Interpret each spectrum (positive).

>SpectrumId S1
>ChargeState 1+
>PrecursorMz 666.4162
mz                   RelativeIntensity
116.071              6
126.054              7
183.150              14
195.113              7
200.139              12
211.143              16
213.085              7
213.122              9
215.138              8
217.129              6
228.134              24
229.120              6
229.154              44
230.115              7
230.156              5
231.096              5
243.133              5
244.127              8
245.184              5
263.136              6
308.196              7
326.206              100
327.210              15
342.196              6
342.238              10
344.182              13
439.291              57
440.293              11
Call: Ion C32H56N7O8+, likely [M+H]+ of C32H55N7O8; structure open. Class: Polypeptides. Eluted at 3.9 min.
Peak assignments: 245.184: C12H25N2O3+; 229.154: C11H21N2O3+; 228.134: C10H18N3O3+; 217.129: C8H17N4O3+; 213.122: C10H17N2O3+; 211.143: C11H19N2O2+; 200.139: C9H18N3O2+; 195.113: C10H15N2O2+; 183.150: C10H19N2O+; 116.071: C5H10NO2+

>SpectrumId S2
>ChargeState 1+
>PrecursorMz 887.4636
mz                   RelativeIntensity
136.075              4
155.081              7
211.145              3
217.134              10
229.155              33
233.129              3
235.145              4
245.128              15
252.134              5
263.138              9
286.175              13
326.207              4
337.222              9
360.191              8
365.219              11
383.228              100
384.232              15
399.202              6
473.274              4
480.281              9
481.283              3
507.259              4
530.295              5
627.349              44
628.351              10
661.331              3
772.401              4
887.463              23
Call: Ion C46H63N8O10+, likely [M+H]+ of C46H62N8O10; structure open. Class: Carboxylic acids and derivatives. Eluted at 4.0 min.
Peak assignments: 887.463: C46H63N8O10+ (precursor); 252.134: C12H18N3O3+; 229.155: C11H21N2O3+; 217.134: C13H17N2O+; 155.081: C7H11N2O2+
Candidates for C46H62N8O10 [M+H]+, with the chance of each: CCC(C)C(NC(=O)C1CCCN1C(=O)CNC(=O)C1CCCN1C(=O)C(Cc1ccccc1)NC(=O)C1CCCN1C(=O)C(N)Cc1ccc(O)cc1)C(=O)N1CCCC1C(=O)O, p=0.38; CC(C)CC(NC(=O)C1CCCN1C(=O)CNC(=O)C1CCCN1C(=O)C(Cc1ccccc1)NC(=O)C1CCCN1C(=O)C(N)Cc1ccc(O)cc1)C(=O)N1CCCC1C(=O)O (in silico), p=0.03; none of these, p=0.59

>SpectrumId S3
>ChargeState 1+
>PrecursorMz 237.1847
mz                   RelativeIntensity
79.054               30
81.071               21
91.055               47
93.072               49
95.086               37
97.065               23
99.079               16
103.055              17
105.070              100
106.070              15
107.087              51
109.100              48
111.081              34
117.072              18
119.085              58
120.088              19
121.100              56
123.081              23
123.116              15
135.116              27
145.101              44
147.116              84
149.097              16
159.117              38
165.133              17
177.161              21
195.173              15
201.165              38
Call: The ion is C15H25O2+. Eluted at 4.5 min.
Peak assignments: 201.165: C15H21+ (loss of 2 H2O); 195.173: C13H23O+ (loss of C2H2O); 159.117: C12H15+ (loss of C3H10O2); 149.097: C10H13O+ (loss of C5H12O); 147.116: C11H15+ (loss of C4H10O2); 135.116: C10H15+; 123.116: C9H15+; 123.081: C8H11O+; 121.100: C9H13+; 119.085: C9H11+; 117.072: C9H9+; 111.081: C7H11O+; 109.100: C8H13+; 107.087: C8H11+; 105.070: C8H9+; 103.055: C8H7+; 99.079: C6H11O+; 97.065: C6H9O+; 95.086: C7H11+; 93.072: C7H9+; 91.055: C7H7+; 81.071: C6H9+; 79.054: C6H7+

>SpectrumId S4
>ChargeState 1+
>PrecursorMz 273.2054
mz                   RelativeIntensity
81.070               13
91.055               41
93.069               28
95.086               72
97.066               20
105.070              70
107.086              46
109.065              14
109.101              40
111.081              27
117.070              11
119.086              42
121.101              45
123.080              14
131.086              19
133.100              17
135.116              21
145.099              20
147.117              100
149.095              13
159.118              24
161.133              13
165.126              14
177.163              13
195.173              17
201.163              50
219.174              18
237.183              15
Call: Ion C15H29O4+, likely [M+H]+ of C15H28O4; structure open. Eluted at 4.5 min.
Peak assignments: 237.183: C15H25O2+ (loss of 2 H2O); 219.174: C15H23O+ (loss of 3 H2O); 201.163: C15H21+ (loss of H8O4); 195.173: C13H23O+ (loss of C2H6O3); 177.163: C13H21+ (loss of C2H8O4); 161.133: C12H17+; 159.118: C12H15+; 149.095: C10H13O+; 147.117: C11H15+; 135.116: C10H15+; 133.100: C10H13+; 131.086: C10H11+; 123.080: C8H11O+; 121.101: C9H13+; 119.086: C9H11+; 117.070: C9H9+; 111.081: C7H11O+; 109.101: C8H13+; 109.065: C7H9O+; 107.086: C8H11+; 105.070: C8H9+; 97.066: C6H9O+; 95.086: C7H11+; 93.069: C7H9+; 91.055: C7H7+; 81.070: C6H9+

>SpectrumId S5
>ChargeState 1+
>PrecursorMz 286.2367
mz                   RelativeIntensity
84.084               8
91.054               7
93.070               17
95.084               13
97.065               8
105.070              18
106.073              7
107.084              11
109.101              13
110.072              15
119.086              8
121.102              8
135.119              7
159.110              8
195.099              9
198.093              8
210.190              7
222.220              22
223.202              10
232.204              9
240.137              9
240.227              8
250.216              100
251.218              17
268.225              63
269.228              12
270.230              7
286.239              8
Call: The ion is C16H32NO3+. Eluted at 4.6 min.
Peak assignments: 286.239: C16H32NO3+ (precursor); 268.225: C16H30NO2+ (loss of H2O); 250.216: C16H28NO+ (loss of 2 H2O); 222.220: C15H28N+ (loss of CH2O2 + H2O); 121.102: C9H13+; 119.086: C9H11+; 109.101: C8H13+; 107.084: C8H11+; 105.070: C8H9+; 97.065: C6H9O+; 95.084: C7H11+; 93.070: C7H9+; 91.054: C7H7+

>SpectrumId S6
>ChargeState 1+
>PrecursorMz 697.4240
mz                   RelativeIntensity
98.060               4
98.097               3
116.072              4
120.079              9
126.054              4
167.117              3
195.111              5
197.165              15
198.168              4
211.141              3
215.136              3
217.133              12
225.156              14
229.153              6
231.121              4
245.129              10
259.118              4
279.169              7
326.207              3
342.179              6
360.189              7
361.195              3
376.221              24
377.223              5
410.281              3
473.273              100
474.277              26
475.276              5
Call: Ion C37H57N6O7+, likely [M+H]+ of C37H56N6O7; structure open. Class: Polypeptides. Eluted at 4.8 min.
Peak assignments: 245.129: C14H17N2O2+; 229.153: C11H21N2O3+; 225.156: C7H21N4O4+; 217.133: C13H17N2O+; 197.165: C11H21N2O+; 120.079: C8H10N+; 98.060: C5H8NO+

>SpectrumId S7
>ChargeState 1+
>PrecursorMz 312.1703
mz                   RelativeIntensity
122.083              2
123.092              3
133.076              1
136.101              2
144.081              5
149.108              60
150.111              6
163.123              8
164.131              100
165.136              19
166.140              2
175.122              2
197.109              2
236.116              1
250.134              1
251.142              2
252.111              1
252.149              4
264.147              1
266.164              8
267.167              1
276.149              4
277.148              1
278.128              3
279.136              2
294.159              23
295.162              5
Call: The ion is C18H22N3O2+. Class: Indoles and derivatives. Eluted at 4.9 min.
Peak assignments: 294.159: C18H20N3O+ (loss of H2O); 266.164: C17H20N3+ (loss of CH2O2); 163.123: C10H15N2+; 149.108: C9H13N2+; 144.081: C10H10N+

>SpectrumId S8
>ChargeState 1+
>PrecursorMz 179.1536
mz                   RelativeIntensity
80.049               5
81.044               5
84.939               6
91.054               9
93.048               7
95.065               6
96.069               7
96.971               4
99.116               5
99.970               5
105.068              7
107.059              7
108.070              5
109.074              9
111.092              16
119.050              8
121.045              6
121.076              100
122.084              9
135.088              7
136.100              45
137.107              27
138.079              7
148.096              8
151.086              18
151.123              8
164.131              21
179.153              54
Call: Ion C11H19N2+, likely [M+H]+ of C11H18N2; structure open. Eluted at 5.5 min.
Peak assignments: 179.153: C11H19N2+ (precursor); 151.123: C9H15N2+ (loss of C2H4); 137.107: C8H13N2+ (loss of C3H6); 121.076: C7H9N2+ (loss of C4H10); 111.092: C6H11N2+ (loss of C5H8); 109.074: C6H9N2+ (loss of C5H10); 107.059: C6H7N2+ (loss of C5H12); 99.116: C7H15+ (loss of C4H4N2); 91.054: C7H7+ (loss of C4H12N2); 81.044: C4H5N2+ (loss of C7H14); 80.049: C5H6N+ (loss of C6H13N)

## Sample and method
Source given for the study: environmental samples
Instrument: maXis
Preparation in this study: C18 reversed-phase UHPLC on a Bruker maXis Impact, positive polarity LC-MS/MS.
Material: bacterial isolate
Setting: cave
Title: Cave Bacteria Metabolic Profiling
Keywords: Cave Bacteria
Accession: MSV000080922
